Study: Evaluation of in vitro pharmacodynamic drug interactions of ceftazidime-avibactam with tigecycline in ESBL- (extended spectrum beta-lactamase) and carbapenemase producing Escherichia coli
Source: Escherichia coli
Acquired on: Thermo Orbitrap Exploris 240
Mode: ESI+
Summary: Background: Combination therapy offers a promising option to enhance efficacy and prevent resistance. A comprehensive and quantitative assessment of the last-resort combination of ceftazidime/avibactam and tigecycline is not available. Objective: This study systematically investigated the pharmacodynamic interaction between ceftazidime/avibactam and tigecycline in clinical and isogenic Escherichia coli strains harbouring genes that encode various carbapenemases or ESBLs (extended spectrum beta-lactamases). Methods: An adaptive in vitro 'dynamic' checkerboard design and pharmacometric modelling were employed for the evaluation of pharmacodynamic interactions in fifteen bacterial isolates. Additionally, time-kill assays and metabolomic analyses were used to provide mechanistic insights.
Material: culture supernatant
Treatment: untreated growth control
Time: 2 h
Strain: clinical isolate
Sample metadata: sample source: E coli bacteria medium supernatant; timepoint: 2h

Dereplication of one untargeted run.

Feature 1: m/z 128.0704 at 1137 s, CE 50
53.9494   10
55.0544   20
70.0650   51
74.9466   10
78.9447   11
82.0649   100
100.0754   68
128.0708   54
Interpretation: Ion formula C6H10NO2+; adduct and structure open. Confidence 0.99.
Annotated peaks: 128.0708: C6H10NO2+ precursor; 100.0754: C5H10NO+ (loss of CO); 82.0649: C5H8N+ (loss of CH2O2); 70.0650: C4H8N+ (loss of C2H2O2); 55.0544: C4H7+ (loss of C2H3NO2)
Possible structures for C6H9NO2 [M+H]+ (probability): 5,6,7,7a-tetrahydro-3H-pyrrolo[1,2-c][1,3]oxazol-1-one, O=C1OCN2CCCC12, p=0.21; none of these, p=0.79

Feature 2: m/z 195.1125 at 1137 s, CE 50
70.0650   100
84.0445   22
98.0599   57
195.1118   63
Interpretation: Ion formula C10H15N2O2+; adduct and structure open. Confidence 0.99.
Annotated peaks: 195.1118: C10H15N2O2+ precursor; 98.0599: C5H8NO+ (loss of C5H7NO); 84.0445: C4H6NO+; 70.0650: C4H8N+

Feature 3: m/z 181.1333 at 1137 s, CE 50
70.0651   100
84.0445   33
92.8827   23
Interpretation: Ion formula C10H17N2O+; adduct and structure open. Confidence 0.99.
Annotated peaks: 84.0445: C4H6NO+ (loss of C6H11N); 70.0651: C4H8N+

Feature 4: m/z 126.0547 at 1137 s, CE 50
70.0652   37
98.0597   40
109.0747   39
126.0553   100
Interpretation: Ion formula C6H8NO2+; adduct and structure open. Confidence 0.99.
Annotated peaks: 126.0553: C6H8NO2+ precursor; 98.0597: C5H8NO+ (loss of CO); 70.0652: C4H8N+ (loss of C2O2)

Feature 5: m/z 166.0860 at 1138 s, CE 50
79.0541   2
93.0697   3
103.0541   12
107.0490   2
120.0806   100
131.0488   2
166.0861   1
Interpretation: Neutral formula C9H11NO2 ([M+H]+); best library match Phenylalanine, SMILES c1ccccc1CC(N)C(=O)O. Regioisomers cannot be ruled out by MS2. (Carboxylic acids and derivatives).
Annotated peaks: 166.0861: C9H12NO2+ precursor; 131.0488: C9H7O+ (loss of H2O + NH3); 120.0806: C8H10N+ (loss of CH2O2); 107.0490: C7H7O+ (loss of C2H5NO); 103.0541: C8H7+ (loss of CH5NO2); 93.0697: C7H9+ (loss of C2H3NO2); 79.0541: C6H7+ (loss of C3H5NO2)

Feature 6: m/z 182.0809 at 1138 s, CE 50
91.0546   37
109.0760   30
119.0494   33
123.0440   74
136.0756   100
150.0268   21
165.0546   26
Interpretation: Tyrosine, C9H11NO3, [M+H]+, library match (level 2). SMILES c1cc(CC(N)C(=O)O)ccc1O.
Annotated peaks: 165.0546: C9H9O3+ (loss of NH3); 136.0756: C8H10NO+ (loss of CH2O2); 123.0440: C7H7O2+ (loss of C2H5NO); 119.0494: C8H7O+ (loss of CH5NO2); 91.0546: C7H7+ (loss of C2H5NO3)

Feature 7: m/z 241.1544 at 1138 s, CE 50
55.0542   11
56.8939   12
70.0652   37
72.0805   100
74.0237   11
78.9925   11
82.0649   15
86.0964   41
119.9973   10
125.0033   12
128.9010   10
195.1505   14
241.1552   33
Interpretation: Ion formula C12H21N2O3+; adduct and structure open. Confidence 1.00.
Annotated peaks: 241.1552: C12H21N2O3+ precursor; 86.0964: C5H12N+; 82.0649: C5H8N+; 74.0237: C2H4NO2+; 72.0805: C4H10N+; 70.0652: C4H8N+; 55.0542: C4H7+

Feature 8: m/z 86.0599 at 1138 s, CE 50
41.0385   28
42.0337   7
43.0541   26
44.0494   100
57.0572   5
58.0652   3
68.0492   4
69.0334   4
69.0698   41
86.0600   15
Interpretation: C4H8NO+; most likely C4H7NO as [M+H]+. No structure assigned. Confidence 0.91.
Annotated peaks: 86.0600: C4H8NO+ precursor; 69.0334: C4H5O+ (loss of NH3); 44.0494: C2H6N+ (loss of C2H2O); 43.0541: C3H7+ (loss of HNCO); 42.0337: C2H4N+ (loss of C2H4O); 41.0385: C3H5+ (loss of CH3NO)
Possible structures for C4H7NO [M+H]+ (probability): pyrrolidin-3-one, O=C1CCNC1, p=0.10; 2-methylazetidin-3-one, CC1NCC1=O, p=0.03; none of these, p=0.87

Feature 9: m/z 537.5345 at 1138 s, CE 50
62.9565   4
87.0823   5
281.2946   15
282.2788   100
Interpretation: Ion formula C34H69N2O2+; adduct and structure open. Class: Fatty Acyls. Confidence 0.99.
Annotated peaks: 282.2788: C18H36NO+; 281.2946: C18H37N2+

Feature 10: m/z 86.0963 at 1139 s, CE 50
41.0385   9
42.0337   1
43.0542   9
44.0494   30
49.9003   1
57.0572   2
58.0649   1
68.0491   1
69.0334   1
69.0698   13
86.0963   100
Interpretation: Ion formula C5H12N+; adduct and structure open. May be an in-source fragment. Confidence 1.00.
Annotated peaks: 86.0963: C5H12N+ precursor; 69.0698: C5H9+ (loss of NH3); 58.0649: C3H8N+ (loss of C2H4); 44.0494: C2H6N+ (loss of C3H6); 43.0542: C3H7+ (loss of C2H5N); 42.0337: C2H4N+ (loss of C3H8); 41.0385: C3H5+ (loss of C2H7N)

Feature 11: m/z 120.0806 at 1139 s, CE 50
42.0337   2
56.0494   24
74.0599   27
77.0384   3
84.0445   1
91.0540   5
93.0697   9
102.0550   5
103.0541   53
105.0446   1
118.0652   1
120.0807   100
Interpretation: Ion formula C8H10N+; adduct and structure open. May be an in-source fragment. Confidence 1.00.
Annotated peaks: 120.0807: C8H10N+ precursor; 103.0541: C8H7+ (loss of NH3); 93.0697: C7H9+ (loss of HCN); 91.0540: C7H7+ (loss of CH3N); 77.0384: C6H5+ (loss of C2H5N); 56.0494: C3H6N+ (loss of C5H4)

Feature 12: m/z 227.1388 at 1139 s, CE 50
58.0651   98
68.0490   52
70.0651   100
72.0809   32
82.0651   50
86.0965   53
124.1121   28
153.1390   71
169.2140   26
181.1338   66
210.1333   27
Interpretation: C11H19N2O3+; most likely C11H18N2O3 as [M+H]+. No structure assigned. Class: Carboxylic acids and derivatives. Confidence 0.97.
Annotated peaks: 181.1338: C10H17N2O+ (loss of CH2O2); 153.1390: C9H17N2+ (loss of C2H2O3); 124.1121: C8H14N+; 86.0965: C5H12N+; 82.0651: C5H8N+; 72.0809: C4H10N+; 70.0651: C4H8N+; 68.0490: C4H6N+; 58.0651: C3H8N+
Possible structures for C11H18N2O3 [M+H]+ (probability): cyclo(L-Leu-L-4-Hyp), CC(C)CC1NC(=O)C2CC(O)CN2C1=O, p=0.12; CC(C)CC1NC(=O)C2C(O)CCN2C1=O, p=0.10; CCC(C)C1NC(=O)C2C(O)CCN2C1=O, p=0.07; CCC(C)C1NC(=O)C2CCC(O)N2C1=O, p=0.04; Staphyloamide A, CCC(C)C1NC(=O)C2(O)CCCN2C1=O, p=0.04; none of these, p=0.63

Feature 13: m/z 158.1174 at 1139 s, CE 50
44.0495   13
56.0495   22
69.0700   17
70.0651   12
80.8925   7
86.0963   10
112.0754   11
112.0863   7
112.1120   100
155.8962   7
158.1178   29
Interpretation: C8H16NO2+; most likely C8H15NO2 as [M+H]+. No structure assigned. Confidence 0.85.
Annotated peaks: 158.1178: C8H16NO2+ precursor; 112.1120: C7H14N+ (loss of CH2O2); 112.0754: C6H10NO+ (loss of C2H6O); 86.0963: C5H12N+ (loss of C3H4O2); 70.0651: C4H8N+ (loss of C4H8O2); 69.0700: C5H9+ (loss of C3H7NO2); 56.0495: C3H6N+; 44.0495: C2H6N+
Possible structures for C8H15NO2 [M+H]+ (probability): 2-(ethenylamino)-4-methylpentanoic acid, C=CNC(CC(C)C)C(=O)O, p=0.19; 2-methyl-4-(2-methylpropyl)-1,3-oxazolidin-5-one, CC(C)CC1NC(C)OC1=O, p=0.09; 2-(pentylideneamino)propanoic acid, CCCCC=NC(C)C(=O)O, p=0.06; C=CNC(C(=O)O)C(C)CC (in silico), p=0.05; none of these, p=0.61

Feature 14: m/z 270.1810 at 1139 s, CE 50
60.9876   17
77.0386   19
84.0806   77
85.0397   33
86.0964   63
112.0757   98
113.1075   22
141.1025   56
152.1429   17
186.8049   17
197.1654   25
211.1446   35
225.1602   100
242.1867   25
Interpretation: Ion formula C13H24N3O3+; adduct and structure open. Class: Carboxylic acids and derivatives. Confidence 0.94.
Annotated peaks: 242.1867: C12H24N3O2+ (loss of CO); 225.1602: C12H21N2O2+ (loss of CH3NO); 211.1446: C11H19N2O2+ (loss of C2H5NO); 197.1654: C11H21N2O+ (loss of C2H3NO2); 152.1429: C10H18N+; 141.1025: C7H13N2O+; 113.1075: C6H13N2+; 112.0757: C6H10NO+; 86.0964: C5H12N+; 85.0397: C3H5N2O+; 84.0806: C5H10N+; 77.0386: C6H5+

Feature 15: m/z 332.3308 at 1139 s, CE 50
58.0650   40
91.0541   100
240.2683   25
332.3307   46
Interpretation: Benzyl-dimethyl-tetradecylammonium, CCCCCCCCCCCCCC[N+](C)(C)Cc1ccccc1 or a close isomer (C23H42N, [M]+). Class: Benzene and substituted derivatives. Confidence 0.97.
Annotated peaks: 332.3307: C23H42N+ precursor; 240.2683: C16H34N+ (loss of C7H8); 91.0541: C7H7+; 58.0650: C3H8N+
Possible structures for C23H42N [M]+ (probability): Benzyl-dimethyl-tetradecylammonium, CCCCCCCCCCCCCC[N+](C)(C)Cc1ccccc1, p=0.97; none of these, p=0.03

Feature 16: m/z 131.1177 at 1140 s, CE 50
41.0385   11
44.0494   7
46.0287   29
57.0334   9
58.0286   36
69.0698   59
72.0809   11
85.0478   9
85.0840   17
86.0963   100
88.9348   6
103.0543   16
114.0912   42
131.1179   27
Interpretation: C6H15N2O+; most likely C6H14N2O as [M+H]+. No structure assigned. Class: Carboxylic acids and derivatives. Confidence 0.97.
Annotated peaks: 131.1179: C6H15N2O+ precursor; 114.0912: C6H12NO+ (loss of NH3); 86.0963: C5H12N+ (loss of CH3NO); 72.0809: C4H10N+ (loss of C2H5NO); 69.0698: C5H9+ (loss of CH6N2O); 58.0286: C2H4NO+ (loss of C4H11N); 57.0334: C3H5O+ (loss of C3H10N2); 46.0287: CH4NO+ (loss of C5H11N); 44.0494: C2H6N+ (loss of C4H9NO); 41.0385: C3H5+ (loss of C3H10N2O)
Possible structures for C6H14N2O [M+H]+ (probability): N-(5-aminopentyl)formamide, NCCCCCNC=O, p=0.45; none of these, p=0.55

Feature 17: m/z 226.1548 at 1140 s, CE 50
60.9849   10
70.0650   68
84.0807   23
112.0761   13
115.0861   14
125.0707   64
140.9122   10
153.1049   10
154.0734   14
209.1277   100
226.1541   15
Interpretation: C11H20N3O2+; most likely C11H19N3O2 as [M+H]+. No structure assigned. Class: Carboxylic acids and derivatives. Confidence 0.81.
Annotated peaks: 226.1541: C11H20N3O2+ precursor; 209.1277: C11H17N2O2+ (loss of NH3); 154.0734: C7H10N2O2+•; 125.0707: C6H9N2O+; 115.0861: C5H11N2O+; 112.0761: C6H10NO+; 84.0807: C5H10N+; 70.0650: C4H8N+
Possible structures for C11H19N3O2 [M+H]+ (probability): NCCCCC1NC(=O)C2CCCN2C1=O, p=0.30; none of these, p=0.70

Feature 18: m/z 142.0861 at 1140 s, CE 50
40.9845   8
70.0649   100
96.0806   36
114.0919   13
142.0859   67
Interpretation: Ion formula C7H12NO2+; adduct and structure open. Confidence 1.00.
Annotated peaks: 142.0859: C7H12NO2+ precursor; 114.0919: C6H12NO+ (loss of CO); 96.0806: C6H10N+ (loss of CH2O2); 70.0649: C4H8N+ (loss of C3H4O2)
Possible structures for C7H11NO2 [M+H]+ (probability): CC1OC(=O)C2CCCN12, p=0.18; none of these, p=0.82

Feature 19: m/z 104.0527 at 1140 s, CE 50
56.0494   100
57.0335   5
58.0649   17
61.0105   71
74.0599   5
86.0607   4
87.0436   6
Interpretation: Ion formula C4H10NS+; adduct and structure open. May be an in-source fragment. Confidence 1.00.
Annotated peaks: 61.0105: C2H5S+ (loss of C2H5N); 58.0649: C3H8N+ (loss of CH2S); 56.0494: C3H6N+ (loss of CH4S)

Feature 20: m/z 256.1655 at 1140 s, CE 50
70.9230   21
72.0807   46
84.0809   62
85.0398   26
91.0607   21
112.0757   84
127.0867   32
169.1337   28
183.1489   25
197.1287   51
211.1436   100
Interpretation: Ion formula C12H22N3O3+; adduct and structure open. Confidence 0.99.
Annotated peaks: 211.1436: C11H19N2O2+ (loss of CH3NO); 197.1287: C10H17N2O2+ (loss of C2H5NO); 183.1489: C10H19N2O+ (loss of C2H3NO2); 169.1337: C9H17N2O+ (loss of C3H5NO2); 127.0867: C6H11N2O+; 112.0757: C6H10NO+; 85.0398: C3H5N2O+; 84.0809: C5H10N+; 72.0807: C4H10N+

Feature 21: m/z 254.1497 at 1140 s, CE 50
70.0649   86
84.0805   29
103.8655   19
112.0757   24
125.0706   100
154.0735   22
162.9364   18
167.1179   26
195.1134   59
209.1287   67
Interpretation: Ion formula C12H20N3O3+; adduct and structure open. Class: Carboxylic acids and derivatives. Confidence 0.92.
Annotated peaks: 209.1287: C11H17N2O2+ (loss of CH3NO); 195.1134: C10H15N2O2+ (loss of C2H5NO); 167.1179: C9H15N2O+ (loss of C3H5NO2); 154.0735: C7H10N2O2+•; 125.0706: C6H9N2O+; 112.0757: C6H10NO+; 84.0805: C5H10N+; 70.0649: C4H8N+

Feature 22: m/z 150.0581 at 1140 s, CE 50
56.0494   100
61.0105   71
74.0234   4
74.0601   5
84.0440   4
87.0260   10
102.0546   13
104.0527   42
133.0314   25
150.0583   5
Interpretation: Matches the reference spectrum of Methionine. Formula C5H11NO2S, ion [M+H]+, structure CSCCC(N)C(=O)O. Regioisomers cannot be ruled out by MS2.
Annotated peaks: 150.0583: C5H12NO2S+ precursor; 133.0314: C5H9O2S+ (loss of NH3); 104.0527: C4H10NS+ (loss of CH2O2); 102.0546: C4H8NO2+ (loss of CH4S); 87.0260: C4H7S+ (loss of CH5NO2); 84.0440: C4H6NO+ (loss of CH6OS); 74.0601: C3H8NO+ (loss of C2H4OS); 74.0234: C2H4NO2+ (loss of C3H8S); 61.0105: C2H5S+ (loss of C3H7NO2); 56.0494: C3H6N+ (loss of C2H6O2S)

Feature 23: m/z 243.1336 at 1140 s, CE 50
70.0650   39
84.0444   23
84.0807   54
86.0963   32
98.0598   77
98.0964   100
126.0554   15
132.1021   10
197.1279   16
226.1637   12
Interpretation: Ion formula C11H19N2O4+; adduct and structure open. Confidence 0.99.
Annotated peaks: 197.1279: C10H17N2O2+ (loss of CH2O2); 132.1021: C6H14NO2+; 126.0554: C6H8NO2+; 98.0964: C6H12N+; 98.0598: C5H8NO+; 86.0963: C5H12N+; 84.0807: C5H10N+; 84.0444: C4H6NO+; 70.0650: C4H8N+

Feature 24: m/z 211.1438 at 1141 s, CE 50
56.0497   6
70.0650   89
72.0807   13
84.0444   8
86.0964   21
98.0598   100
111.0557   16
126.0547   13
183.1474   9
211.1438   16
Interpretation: Ion formula C11H19N2O2+; adduct and structure open. Confidence 1.00.
Annotated peaks: 211.1438: C11H19N2O2+ precursor; 126.0547: C6H8NO2+ (loss of C5H11N); 111.0557: C5H7N2O+; 98.0598: C5H8NO+; 86.0964: C5H12N+; 84.0444: C4H6NO+; 72.0807: C4H10N+; 70.0650: C4H8N+; 56.0497: C3H6N+

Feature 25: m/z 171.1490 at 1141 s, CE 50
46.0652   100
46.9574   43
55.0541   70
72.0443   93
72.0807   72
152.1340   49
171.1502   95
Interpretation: C9H19N2O+; most likely C9H18N2O as [M+H]+. No structure assigned. Confidence 0.94.
Annotated peaks: 171.1502: C9H19N2O+ precursor; 72.0807: C4H10N+ (loss of C5H9NO); 72.0443: C3H6NO+ (loss of C6H13N); 55.0541: C4H7+; 46.0652: C2H8N+
Possible structures for C9H18N2O [M+H]+ (probability): 3-Cyclohexyl-1,1-dimethylurea, CN(C)C(=O)NC1CCCCC1, p=0.25; none of these, p=0.75

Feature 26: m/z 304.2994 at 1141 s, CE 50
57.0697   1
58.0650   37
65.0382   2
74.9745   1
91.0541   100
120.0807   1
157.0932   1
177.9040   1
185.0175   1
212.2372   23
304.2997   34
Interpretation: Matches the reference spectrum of Benzododecinium. Formula C21H38N, ion [M]+, structure CCCCCCCCCCCC[N+](C)(C)Cc1ccccc1. Chain, branch and double-bond positions are not determined.
Annotated peaks: 304.2997: C21H38N+ precursor; 212.2372: C14H30N+ (loss of C7H8); 91.0541: C7H7+; 65.0382: C5H5+; 58.0650: C3H8N+; 57.0697: C4H9+

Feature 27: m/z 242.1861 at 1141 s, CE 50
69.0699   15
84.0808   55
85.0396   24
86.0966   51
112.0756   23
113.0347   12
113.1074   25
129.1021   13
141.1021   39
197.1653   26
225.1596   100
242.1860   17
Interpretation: Ion formula C12H24N3O2+; adduct and structure open. Confidence 0.99.
Annotated peaks: 242.1860: C12H24N3O2+ precursor; 225.1596: C12H21N2O2+ (loss of NH3); 197.1653: C11H21N2O+ (loss of CH3NO); 141.1021: C7H13N2O+; 129.1021: C6H13N2O+; 113.1074: C6H13N2+; 113.0347: C4H5N2O2+; 112.0756: C6H10NO+; 86.0966: C5H12N+; 85.0396: C3H5N2O+; 84.0808: C5H10N+; 69.0699: C5H9+

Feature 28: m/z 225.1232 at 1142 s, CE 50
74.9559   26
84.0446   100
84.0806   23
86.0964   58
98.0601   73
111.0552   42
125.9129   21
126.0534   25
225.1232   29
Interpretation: Ion formula C11H17N2O3+; adduct and structure open. Confidence 0.99.
Annotated peaks: 225.1232: C11H17N2O3+ precursor; 111.0552: C5H7N2O+; 98.0601: C5H8NO+; 86.0964: C5H12N+; 84.0806: C5H10N+; 84.0446: C4H6NO+

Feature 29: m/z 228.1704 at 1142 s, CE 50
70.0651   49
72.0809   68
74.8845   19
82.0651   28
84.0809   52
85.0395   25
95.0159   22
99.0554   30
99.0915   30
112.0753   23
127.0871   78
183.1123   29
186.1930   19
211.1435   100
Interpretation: Ion formula C11H22N3O2+; adduct and structure open. Confidence 0.97.
Annotated peaks: 211.1435: C11H19N2O2+ (loss of NH3); 183.1123: C9H15N2O2+ (loss of C2H7N); 127.0871: C6H11N2O+; 112.0753: C6H10NO+; 99.0915: C5H11N2+; 99.0554: C4H7N2O+; 85.0395: C3H5N2O+; 84.0809: C5H10N+; 82.0651: C5H8N+; 72.0809: C4H10N+; 70.0651: C4H8N+

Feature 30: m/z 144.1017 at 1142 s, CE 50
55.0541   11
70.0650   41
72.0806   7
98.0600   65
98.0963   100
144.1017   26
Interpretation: Ion formula C7H14NO2+; adduct and structure open. Confidence 1.00.
Annotated peaks: 144.1017: C7H14NO2+ precursor; 98.0963: C6H12N+ (loss of CH2O2); 98.0600: C5H8NO+ (loss of C2H6O); 72.0806: C4H10N+ (loss of C3H4O2); 70.0650: C4H8N+ (loss of C3H6O2); 55.0541: C4H7+ (loss of C3H7NO2)
